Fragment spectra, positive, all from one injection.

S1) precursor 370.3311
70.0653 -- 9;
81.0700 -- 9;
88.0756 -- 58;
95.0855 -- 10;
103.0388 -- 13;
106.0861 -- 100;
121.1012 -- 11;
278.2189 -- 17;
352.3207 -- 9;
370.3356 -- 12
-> Likely formula C22H43NO3 ([M+H]+, ion C22H44NO3+). Confidence 0.78. Retention time: 7.4 min.
Peaks:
  m/z 70.0653 C4H8N+
  m/z 81.0700 C6H9+
  m/z 88.0756 C4H10NO+
  m/z 95.0855 C7H11+
  m/z 103.0388 C4H7O3+
  m/z 106.0861 C4H12NO2+
  m/z 352.3207 C22H42NO2+ (H2O lost)
  m/z 370.3356 C22H44NO3+ (precursor)

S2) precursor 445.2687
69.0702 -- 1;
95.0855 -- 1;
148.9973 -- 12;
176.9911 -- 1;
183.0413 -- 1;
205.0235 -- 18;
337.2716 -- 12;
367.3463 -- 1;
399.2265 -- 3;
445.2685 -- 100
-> Likely formula C21H43O6P ([M+Na]+, ion C21H43NaO6P+). Confidence 0.97. Retention time: 7.5 min.
Peaks:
  m/z 69.0702 C5H9+
  m/z 95.0855 C7H11+
  m/z 148.9973 C2H7NaO4P+
  m/z 205.0235 C5H11NaO5P+
  m/z 337.2716 C19H38NaO3+
  m/z 399.2265 C19H37NaO5P+ (C2H6O lost)
  m/z 445.2685 C21H43NaO6P+ (precursor)
Chance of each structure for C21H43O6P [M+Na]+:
  CCCCCCCCCCCCCCCC1OCC(COP(=O)(O)OCC)O1 (in silico) (0.11)
  CCCCCCCCCCCCCCCC1OCC(COP(=O)(OC)OC)O1 (0.09)
  CCCCCCCCCCCCCCC=COCC(O)COP(=O)(O)OCC (in silico) (0.04)
  something else (0.76)

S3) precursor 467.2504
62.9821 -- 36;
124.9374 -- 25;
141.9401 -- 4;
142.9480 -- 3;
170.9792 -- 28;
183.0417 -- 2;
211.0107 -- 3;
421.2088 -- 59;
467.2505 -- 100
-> Unassigned. Retention time: 7.5 min.

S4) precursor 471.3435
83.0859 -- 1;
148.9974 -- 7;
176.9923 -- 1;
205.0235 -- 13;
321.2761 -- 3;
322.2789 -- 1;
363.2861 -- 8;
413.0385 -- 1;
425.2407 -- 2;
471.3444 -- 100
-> No annotation. Retention time: 7.6 min.

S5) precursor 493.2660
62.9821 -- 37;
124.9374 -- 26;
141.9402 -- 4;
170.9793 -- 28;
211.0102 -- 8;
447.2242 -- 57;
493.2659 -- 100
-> Unknown. Retention time: 7.6 min.

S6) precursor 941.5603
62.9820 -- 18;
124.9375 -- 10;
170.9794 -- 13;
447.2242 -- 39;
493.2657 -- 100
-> No confident match or formula. Retention time: 7.7 min.

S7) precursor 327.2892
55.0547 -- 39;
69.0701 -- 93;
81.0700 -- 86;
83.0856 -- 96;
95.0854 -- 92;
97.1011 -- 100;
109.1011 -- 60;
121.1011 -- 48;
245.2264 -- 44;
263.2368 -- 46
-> Level 3: related to FA 18:2 ethyl ester, with +H2O (+18.0106 Da). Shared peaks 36, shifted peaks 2. That gives C20H39O3+. Most simply water added: a hydrated form, or a less dehydrated ion of the same compound, position undetermined. The link is tentative. Retention time: 7.8 min.
Peaks:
  m/z 81.0700 C6H9+
  m/z 83.0856 C6H11+
  m/z 95.0854 C7H11+
  m/z 97.1011 C7H13+
  m/z 109.1011 C8H13+
  m/z 245.2264 C18H29+ (C2H10O3 lost)
  m/z 263.2368 C18H31O+ (C2H8O2 lost)

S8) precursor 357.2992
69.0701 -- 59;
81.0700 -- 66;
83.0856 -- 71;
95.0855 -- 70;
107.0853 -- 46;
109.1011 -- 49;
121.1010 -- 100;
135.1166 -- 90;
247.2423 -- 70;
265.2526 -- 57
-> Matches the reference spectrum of MG 18:1: C21H40O4, ion [M+H]+. Compound class: monoacylglycerol. Retention time: 7.8 min.
Peaks:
  m/z 69.0701 C5H9+
  m/z 81.0700 C6H9+
  m/z 83.0856 C6H11+
  m/z 95.0855 C7H11+
  m/z 107.0853 C8H11+
  m/z 109.1011 C8H13+
  m/z 135.1166 C10H15+
  m/z 247.2423 C18H31+
  m/z 265.2526 C18H33O+ (C3H8O3 lost)

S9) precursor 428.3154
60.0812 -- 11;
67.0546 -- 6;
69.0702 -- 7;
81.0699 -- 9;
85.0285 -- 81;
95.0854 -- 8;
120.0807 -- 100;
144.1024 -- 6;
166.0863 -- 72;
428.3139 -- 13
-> Likely formula C27H41NO3 ([M+H]+, ion C27H42NO3+). Likely class: Carboxylic acids and derivatives. Confidence 0.93. Retention time: 7.9 min.
Peaks:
  m/z 60.0812 C3H10N+
  m/z 67.0546 C5H7+
  m/z 69.0702 C5H9+
  m/z 81.0699 C6H9+
  m/z 85.0285 C4H5O2+
  m/z 95.0854 C7H11+
  m/z 120.0807 C8H10N+
  m/z 144.1024 C7H14NO2+
  m/z 166.0863 C9H12NO2+
  m/z 428.3139 C27H42NO3+ (precursor)

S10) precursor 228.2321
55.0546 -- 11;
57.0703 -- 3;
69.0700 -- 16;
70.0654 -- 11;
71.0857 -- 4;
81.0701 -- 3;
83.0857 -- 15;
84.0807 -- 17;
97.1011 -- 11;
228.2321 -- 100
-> Likely formula C14H29NO ([M+H]+, ion C14H30NO+). Confidence 0.86. Retention time: 8.0 min.
Peaks:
  m/z 55.0546 C4H7+
  m/z 57.0703 C4H9+
  m/z 69.0700 C5H9+
  m/z 70.0654 C4H8N+
  m/z 71.0857 C5H11+
  m/z 81.0701 C6H9+
  m/z 83.0857 C6H11+
  m/z 84.0807 C5H10N+
  m/z 97.1011 C7H13+
  m/z 228.2321 C14H30NO+ (precursor)

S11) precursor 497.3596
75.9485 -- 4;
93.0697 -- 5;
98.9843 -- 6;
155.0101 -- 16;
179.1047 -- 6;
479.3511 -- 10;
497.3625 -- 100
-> Unknown. Retention time: 8.0 min.

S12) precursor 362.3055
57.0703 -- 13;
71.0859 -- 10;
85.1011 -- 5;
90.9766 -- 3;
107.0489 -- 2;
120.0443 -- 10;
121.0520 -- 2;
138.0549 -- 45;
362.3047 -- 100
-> Ion formula C23H40NO2+; adduct and structure open. Confidence 1.00. Retention time: 8.1 min.
Peaks:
  m/z 57.0703 C4H9+
  m/z 71.0859 C5H11+
  m/z 85.1011 C6H13+
  m/z 107.0489 C7H7O+
  m/z 120.0443 C7H6NO+
  m/z 138.0549 C7H8NO2+
  m/z 362.3047 C23H40NO2+ (precursor)

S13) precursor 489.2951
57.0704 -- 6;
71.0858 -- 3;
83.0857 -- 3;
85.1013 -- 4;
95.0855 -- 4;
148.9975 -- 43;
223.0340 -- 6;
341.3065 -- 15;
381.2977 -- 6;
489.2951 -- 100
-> Likely formula C23H47O7P ([M+Na]+, ion C23H47NaO7P+). Likely class: Glycerophospholipids. Confidence 0.97. Retention time: 8.1 min.
Peaks:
  m/z 57.0704 C4H9+
  m/z 71.0858 C5H11+
  m/z 83.0857 C6H11+
  m/z 85.1013 C6H13+
  m/z 95.0855 C7H11+
  m/z 148.9975 C2H7NaO4P+
  m/z 223.0340 C5H13NaO6P+
  m/z 381.2977 C21H42NaO4+
  m/z 489.2951 C23H47NaO7P+ (precursor)
Chance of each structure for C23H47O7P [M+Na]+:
  CCCCCCCCCCCCCCCCCC(=O)OCC(O)COP(=O)(OC)OC (in silico) (0.17)
  CCCCCCCCCCCCCCCCCC(=O)OCC(O)COP(=O)(O)OCC (in silico) (0.06)
  something else (0.77)

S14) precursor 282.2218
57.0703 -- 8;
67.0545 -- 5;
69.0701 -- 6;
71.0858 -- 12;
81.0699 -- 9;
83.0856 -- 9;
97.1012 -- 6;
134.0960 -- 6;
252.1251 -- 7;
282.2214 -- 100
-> Ion formula C20H28N+; adduct and structure open. Confidence 0.99. Retention time: 8.2 min.
Peaks:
  m/z 57.0703 C4H9+
  m/z 67.0545 C5H7+
  m/z 69.0701 C5H9+
  m/z 71.0858 C5H11+
  m/z 81.0699 C6H9+
  m/z 83.0856 C6H11+
  m/z 97.1012 C7H13+
  m/z 134.0960 C9H12N+
  m/z 282.2214 C20H28N+ (precursor)

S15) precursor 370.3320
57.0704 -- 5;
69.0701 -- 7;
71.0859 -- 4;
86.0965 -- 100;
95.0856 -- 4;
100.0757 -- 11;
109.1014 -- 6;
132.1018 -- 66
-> Likely formula C22H43NO3 ([M+H]+, ion C22H44NO3+). Likely class: Carboxylic acids and derivatives. Confidence 0.99. Retention time: 8.2 min.
Peaks:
  m/z 57.0704 C4H9+
  m/z 69.0701 C5H9+
  m/z 71.0859 C5H11+
  m/z 86.0965 C5H12N+
  m/z 95.0856 C7H11+
  m/z 100.0757 C5H10NO+
  m/z 109.1014 C8H13+
  m/z 132.1018 C6H14NO2+
Chance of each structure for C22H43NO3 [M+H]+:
  Leu-C16:0, CCCCCCCCCCCCCCCC(=O)NC(CC(C)C)C(=O)O (0.30)
  N-Palmitoyl isoleucine, CCCCCCCCCCCCCCCC(=O)NC(C(=O)O)C(C)CC (0.09)
  something else (0.61)

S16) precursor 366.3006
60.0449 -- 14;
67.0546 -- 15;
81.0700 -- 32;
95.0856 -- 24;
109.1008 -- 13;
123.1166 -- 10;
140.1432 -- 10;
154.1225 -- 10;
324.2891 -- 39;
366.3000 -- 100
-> Ion formula C22H40NO3+; adduct and structure open. Confidence 0.99. Retention time: 8.2 min.
Peaks:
  m/z 60.0449 C2H6NO+
  m/z 67.0546 C5H7+
  m/z 81.0700 C6H9+
  m/z 95.0856 C7H11+
  m/z 109.1008 C8H13+
  m/z 123.1166 C9H15+
  m/z 140.1432 C9H18N+
  m/z 154.1225 C9H16NO+
  m/z 324.2891 C20H38NO2+ (C2H2O lost)
  m/z 366.3000 C22H40NO3+ (precursor)

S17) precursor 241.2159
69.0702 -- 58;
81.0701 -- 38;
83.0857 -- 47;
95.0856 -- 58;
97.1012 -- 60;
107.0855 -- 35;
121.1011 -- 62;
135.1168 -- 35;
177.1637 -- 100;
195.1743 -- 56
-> Ion formula C15H29O2+; adduct and structure open. Likely class: Fatty Acyls. Confidence 1.00. Retention time: 8.3 min.
Peaks:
  m/z 69.0702 C5H9+
  m/z 81.0701 C6H9+
  m/z 83.0857 C6H11+
  m/z 95.0856 C7H11+
  m/z 97.1012 C7H13+
  m/z 107.0855 C8H11+
  m/z 177.1637 C13H21+ (C2H8O2 lost)
  m/z 195.1743 C13H23O+ (C2H6O lost)

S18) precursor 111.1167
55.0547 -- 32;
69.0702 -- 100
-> Ion formula C8H15+; adduct and structure open. Confidence 1.00. Retention time: 8.4 min.
Peaks:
  m/z 55.0547 C4H7+ (C4H8 lost)
  m/z 69.0702 C5H9+ (C3H6 lost)

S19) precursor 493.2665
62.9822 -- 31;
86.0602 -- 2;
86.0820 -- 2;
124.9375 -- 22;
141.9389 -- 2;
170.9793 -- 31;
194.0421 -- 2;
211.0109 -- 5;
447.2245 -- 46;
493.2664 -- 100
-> Not annotated. Retention time: 8.4 min.

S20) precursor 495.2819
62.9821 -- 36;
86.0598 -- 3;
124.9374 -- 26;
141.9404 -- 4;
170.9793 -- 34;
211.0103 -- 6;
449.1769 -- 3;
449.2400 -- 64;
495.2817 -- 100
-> Unassigned. Retention time: 8.6 min.

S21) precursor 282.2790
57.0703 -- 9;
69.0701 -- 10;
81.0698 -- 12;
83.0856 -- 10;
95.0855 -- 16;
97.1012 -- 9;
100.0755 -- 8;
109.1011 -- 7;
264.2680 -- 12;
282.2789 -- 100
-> Ion formula C18H36NO+; adduct and structure open. Confidence 1.00. Retention time: 8.7 min.
Peaks:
  m/z 57.0703 C4H9+
  m/z 69.0701 C5H9+
  m/z 81.0698 C6H9+
  m/z 83.0856 C6H11+
  m/z 95.0855 C7H11+
  m/z 97.1012 C7H13+
  m/z 100.0755 C5H10NO+
  m/z 109.1011 C8H13+
  m/z 264.2680 C18H34N+ (H2O lost)
  m/z 282.2789 C18H36NO+ (precursor)

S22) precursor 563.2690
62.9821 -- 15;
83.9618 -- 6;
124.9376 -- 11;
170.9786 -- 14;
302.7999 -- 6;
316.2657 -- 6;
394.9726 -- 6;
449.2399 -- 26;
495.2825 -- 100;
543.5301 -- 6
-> Unassigned. Retention time: 8.7 min.

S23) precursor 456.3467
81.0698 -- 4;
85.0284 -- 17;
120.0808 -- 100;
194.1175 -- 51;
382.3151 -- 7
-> Ion formula C29H46NO3+; adduct and structure open. Confidence 0.95. Retention time: 8.7 min.
Peaks:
  m/z 81.0698 C6H9+
  m/z 85.0284 C4H5O2+
  m/z 120.0808 C8H10N+
  m/z 194.1175 C11H16NO2+

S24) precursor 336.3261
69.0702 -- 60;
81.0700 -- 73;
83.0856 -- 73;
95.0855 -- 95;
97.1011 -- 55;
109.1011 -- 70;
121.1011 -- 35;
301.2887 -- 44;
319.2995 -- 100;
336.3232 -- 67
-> Level 3: related to FA 22:1 amide, with -H2 (-2.0157 Da). 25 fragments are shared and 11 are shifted. Ion C22H42NO+, neutral C22H41NO. Most simply two fewer hydrogens (one more ring or double bond), position undetermined. The link is tentative. Retention time: 8.7 min.
Peaks:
  m/z 69.0702 C5H9+
  m/z 81.0700 C6H9+
  m/z 83.0856 C6H11+
  m/z 95.0855 C7H11+
  m/z 97.1011 C7H13+
  m/z 109.1011 C8H13+
  m/z 301.2887 C22H37+ (H2O + NH3 lost)
  m/z 319.2995 C22H39O+ (NH3 lost)
  m/z 336.3232 C22H42NO+ (precursor)

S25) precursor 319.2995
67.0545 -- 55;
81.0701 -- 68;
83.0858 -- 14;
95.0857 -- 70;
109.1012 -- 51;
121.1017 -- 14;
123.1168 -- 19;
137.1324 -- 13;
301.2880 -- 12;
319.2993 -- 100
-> Ion formula C22H39O+; adduct and structure open. Likely class: Fatty Acyls. Confidence 1.00. Retention time: 8.7 min.
Peaks:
  m/z 67.0545 C5H7+
  m/z 81.0701 C6H9+
  m/z 83.0858 C6H11+
  m/z 95.0857 C7H11+
  m/z 109.1012 C8H13+
  m/z 123.1168 C9H15+
  m/z 137.1324 C10H17+
  m/z 301.2880 C22H37+ (H2O lost)
  m/z 319.2993 C22H39O+ (precursor)

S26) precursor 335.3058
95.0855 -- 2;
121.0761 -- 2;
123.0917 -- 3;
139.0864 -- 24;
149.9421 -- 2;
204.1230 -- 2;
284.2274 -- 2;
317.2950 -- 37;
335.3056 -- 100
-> Best ion formula, uncertain: C21H39N2O+. Confidence 0.75. Retention time: 8.7 min.
Peaks:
  m/z 95.0855 C7H11+
  m/z 121.0761 C7H9N2+
  m/z 123.0917 C7H11N2+
  m/z 139.0864 C7H11N2O+
  m/z 317.2950 C21H37N2+ (H2O lost)
  m/z 335.3056 C21H39N2O+ (precursor)

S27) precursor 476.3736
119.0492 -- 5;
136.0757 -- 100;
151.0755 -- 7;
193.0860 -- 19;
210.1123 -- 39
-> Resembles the [M+H]+ spectrum of a known compound (CCCCCCCCCCCCCCCCCC(=O)NC(Cc1ccc(O)cc1)C(=O)O, m/z 448.3421); the precursor differs by +C2H4. (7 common, 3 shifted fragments) Ion C29H50NO4+, neutral C29H49NO4. Suggests C2H4 more (chain two carbons longer, or two methyls). Retention time: 8.8 min.
Peaks:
  m/z 119.0492 C8H7O+
  m/z 136.0757 C8H10NO+
  m/z 151.0755 C9H11O2+
  m/z 193.0860 C11H13O3+
  m/z 210.1123 C11H16NO3+

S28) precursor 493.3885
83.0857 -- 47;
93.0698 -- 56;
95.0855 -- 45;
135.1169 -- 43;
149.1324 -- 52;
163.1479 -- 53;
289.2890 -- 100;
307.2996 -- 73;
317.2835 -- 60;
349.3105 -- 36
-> Best ion formula, uncertain: C30H53O5+. Confidence 0.85. Retention time: 8.8 min.
Peaks:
  m/z 83.0857 C6H11+
  m/z 93.0698 C7H9+
  m/z 95.0855 C7H11+
  m/z 135.1169 C10H15+
  m/z 149.1324 C11H17+
  m/z 163.1479 C12H19+
  m/z 289.2890 C21H37+
  m/z 307.2996 C21H39O+
  m/z 317.2835 C22H37O+
  m/z 349.3105 C23H41O2+

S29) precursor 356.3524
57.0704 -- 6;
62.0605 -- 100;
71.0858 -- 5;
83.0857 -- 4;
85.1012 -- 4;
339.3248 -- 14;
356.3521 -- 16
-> Level 3: NAE 20:0 | C22H45NO2 | [M+H]+. Retention time: 8.8 min.
Peaks:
  m/z 57.0704 C4H9+
  m/z 62.0605 C2H8NO+
  m/z 71.0858 C5H11+
  m/z 83.0857 C6H11+
  m/z 85.1012 C6H13+
  m/z 339.3248 C22H43O2+ (NH3 lost)
  m/z 356.3521 C22H46NO2+ (precursor)

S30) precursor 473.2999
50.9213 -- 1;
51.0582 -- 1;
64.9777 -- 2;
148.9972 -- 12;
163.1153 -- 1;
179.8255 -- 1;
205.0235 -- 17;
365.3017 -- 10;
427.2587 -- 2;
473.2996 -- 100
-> Likely formula C23H47O6P ([M+Na]+, ion C23H47NaO6P+). Confidence 0.96. Retention time: 9.0 min.
Peaks:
  m/z 148.9972 C2H7NaO4P+
  m/z 205.0235 C5H11NaO5P+
  m/z 365.3017 C21H42NaO3+
  m/z 427.2587 C21H41NaO5P+ (C2H6O lost)
  m/z 473.2996 C23H47NaO6P+ (precursor)

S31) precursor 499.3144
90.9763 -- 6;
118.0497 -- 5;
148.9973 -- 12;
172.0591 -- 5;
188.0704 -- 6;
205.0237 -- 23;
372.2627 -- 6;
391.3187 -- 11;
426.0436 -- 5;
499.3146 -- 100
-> Not annotated. Retention time: 9.0 min.

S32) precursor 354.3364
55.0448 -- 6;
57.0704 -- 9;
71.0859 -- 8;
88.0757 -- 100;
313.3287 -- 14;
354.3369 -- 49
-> Likely formula C22H43NO2 ([M+H]+, ion C22H44NO2+). Confidence 0.92. Retention time: 9.1 min.
Peaks:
  m/z 57.0704 C4H9+
  m/z 71.0859 C5H11+
  m/z 88.0757 C4H10NO+
  m/z 354.3369 C22H44NO2+ (precursor)
Chance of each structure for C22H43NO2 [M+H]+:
  1-morpholin-4-yloctadecan-1-one, CCCCCCCCCCCCCCCCCC(=O)N1CCOCC1 (0.11)
  something else (0.89)

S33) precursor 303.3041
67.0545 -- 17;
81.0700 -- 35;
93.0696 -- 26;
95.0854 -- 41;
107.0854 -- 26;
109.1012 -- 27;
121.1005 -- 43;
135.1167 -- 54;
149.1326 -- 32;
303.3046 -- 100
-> Ion formula C22H39+; adduct and structure open. Confidence 0.98. Retention time: 9.2 min.
Peaks:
  m/z 67.0545 C5H7+
  m/z 81.0700 C6H9+
  m/z 93.0696 C7H9+
  m/z 95.0854 C7H11+
  m/z 107.0854 C8H11+
  m/z 109.1012 C8H13+
  m/z 135.1167 C10H15+
  m/z 149.1326 C11H17+
  m/z 303.3046 C22H39+ (precursor)
Chance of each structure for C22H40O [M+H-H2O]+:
  2-ethyl-3-[(2Z,5Z)-octadeca-2,5-dienyl]oxirane, CCCCCCCCCCCCC=CCC=CCC1OC1CC (0.05)
  CCC=CCC=CCC=CC(O)CCCCCCCCCCC (in silico) (0.03)
  2-dodecyl-3-[(2Z,5Z)-octa-2,5-dienyl]oxirane, CCC=CCC=CCC1OC1CCCCCCCCCCCC (0.03)
  something else (0.89)

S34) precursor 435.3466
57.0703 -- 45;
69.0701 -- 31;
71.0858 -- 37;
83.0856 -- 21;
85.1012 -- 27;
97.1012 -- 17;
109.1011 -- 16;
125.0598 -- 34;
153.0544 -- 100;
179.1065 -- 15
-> Ion formula C27H47O4+; adduct and structure open. Confidence 0.98. Retention time: 9.3 min.
Peaks:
  m/z 57.0703 C4H9+
  m/z 69.0701 C5H9+
  m/z 71.0858 C5H11+
  m/z 83.0856 C6H11+
  m/z 85.1012 C6H13+
  m/z 97.1012 C7H13+
  m/z 109.1011 C8H13+
  m/z 125.0598 C7H9O2+
  m/z 153.0544 C8H9O3+
  m/z 179.1065 C11H15O2+

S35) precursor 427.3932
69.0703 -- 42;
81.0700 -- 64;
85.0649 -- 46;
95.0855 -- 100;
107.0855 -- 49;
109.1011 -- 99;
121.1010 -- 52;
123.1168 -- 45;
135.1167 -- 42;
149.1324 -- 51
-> Likely formula C30H50O ([M+H]+, ion C30H51O+). Likely class: Prenol lipids. Confidence 0.94. Retention time: 9.3 min.
Peaks:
  m/z 69.0703 C5H9+
  m/z 81.0700 C6H9+
  m/z 85.0649 C5H9O+
  m/z 95.0855 C7H11+
  m/z 107.0855 C8H11+
  m/z 109.1011 C8H13+
  m/z 123.1168 C9H15+
  m/z 135.1167 C10H15+
  m/z 149.1324 C11H17+
Chance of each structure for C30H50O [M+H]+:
  Friedelin, CC1C(=O)CCC2C1(C)CCC1C2(C)CCC2(C)C3CC(C)(C)CCC3(C)CCC12C (0.48)
  Germanicol, CC1(C)C=C2C3CCC4C5(C)CCC(O)C(C)(C)C5CCC4(C)C3(C)CCC2(C)CC1 (0.08)
  CC1C(=O)CCC2C1(C)CCC1(C)C3(C)CCC4(C)CCC(C)(C)CC4C3CCC21C (0.05)
  CC1CC(C)(C)CC2C1CCC1(C)C3CCC4(C)C(C)C(=O)CCC4C3(C)CCC21C (0.03)
  something else (0.36)

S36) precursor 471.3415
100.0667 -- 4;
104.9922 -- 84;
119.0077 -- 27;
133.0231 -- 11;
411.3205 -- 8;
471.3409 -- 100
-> Unknown. Retention time: 10.0 min.

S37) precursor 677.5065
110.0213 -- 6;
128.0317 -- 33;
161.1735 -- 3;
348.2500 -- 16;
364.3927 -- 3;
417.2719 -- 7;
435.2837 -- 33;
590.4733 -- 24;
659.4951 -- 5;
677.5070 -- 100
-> Likely formula C37H70N2O7 ([M+Na]+, ion C37H70N2NaO7+). Likely class: Carboxylic acids and derivatives. Confidence 0.98. Retention time: 10.0 min.
Peaks:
  m/z 110.0213 C3H5NNaO2+
  m/z 128.0317 C3H7NNaO3+
  m/z 348.2500 C19H35NNaO3+
  m/z 364.3927 C25H50N+
  m/z 417.2719 C22H38N2NaO4+
  m/z 435.2837 C22H40N2NaO5+
  m/z 590.4733 C34H65NNaO5+ (C3H5NO2 lost)
  m/z 659.4951 C37H68N2NaO6+ (H2O lost)
  m/z 677.5070 C37H70N2NaO7+ (precursor)
Chance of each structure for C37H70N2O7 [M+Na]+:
  CC(C)CCCCCCCCCCCC(=O)OC(CCCCCCCCCCCC(C)C)CC(=O)NCC(=O)NC(CO)C(=O)O (0.44)
  NAGlySer 15:0/17:0, CCCCCCCCCCCCCCC(=O)OC(CCCCCCCC)CCCCCCCC(=O)NCC(=O)NC(CO)C(=O)O (0.16)
  CCCC(C)CCCCCCCCCC(CC(=O)NCC(=O)NC(CO)C(=O)O)OC(=O)CCCCCCCCCCCC(C)C (0.05)
  something else (0.35)

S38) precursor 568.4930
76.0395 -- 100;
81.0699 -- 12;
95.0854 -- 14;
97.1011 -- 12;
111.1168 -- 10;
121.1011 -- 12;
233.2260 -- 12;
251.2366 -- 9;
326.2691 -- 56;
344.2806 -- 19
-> Likely formula C34H65NO5 ([M+H]+, ion C34H66NO5+). Likely class: Carboxylic acids and derivatives. Confidence 0.99. Retention time: 10.3 min.
Peaks:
  m/z 76.0395 C2H6NO2+
  m/z 81.0699 C6H9+
  m/z 95.0854 C7H11+
  m/z 97.1011 C7H13+
  m/z 111.1168 C8H15+
  m/z 233.2260 C17H29+
  m/z 251.2366 C17H31O+
  m/z 326.2691 C19H36NO3+
Chance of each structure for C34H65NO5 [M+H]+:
  CC(C)CCCCCCCCCCCC(=O)OC(CCCCCCCCCCCC(C)C)CC(=O)NCC(=O)O (0.48)
  something else (0.52)

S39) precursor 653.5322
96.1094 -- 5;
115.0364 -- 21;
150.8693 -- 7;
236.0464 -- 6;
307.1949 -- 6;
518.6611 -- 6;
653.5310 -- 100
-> No confident match or formula. Retention time: 10.5 min.

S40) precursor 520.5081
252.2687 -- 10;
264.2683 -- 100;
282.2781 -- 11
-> Level 3: Cer 18:1;O2/16:0 | C34H67NO3 | [M+H-H2O]+. Retention time: 10.7 min.
Peaks:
  m/z 252.2687 C17H34N+
  m/z 264.2683 C18H34N+
  m/z 282.2781 C18H36NO+

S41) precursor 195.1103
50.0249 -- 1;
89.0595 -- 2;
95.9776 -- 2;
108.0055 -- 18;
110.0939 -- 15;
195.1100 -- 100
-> Likely formula C8H16N2O2 ([M+Na]+, ion C8H16N2NaO2+). Confidence 0.97. Retention time: 11.8 min.
Peaks:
  m/z 108.0055 C3H3NNaO2+ (C5H13N lost)
  m/z 110.0939 C5H13NNa+ (C3H3NO2 lost)
  m/z 195.1100 C8H16N2NaO2+ (precursor)

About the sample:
Source given for the study: environmental samples
Mass spectrometer: Q Exactive
Method: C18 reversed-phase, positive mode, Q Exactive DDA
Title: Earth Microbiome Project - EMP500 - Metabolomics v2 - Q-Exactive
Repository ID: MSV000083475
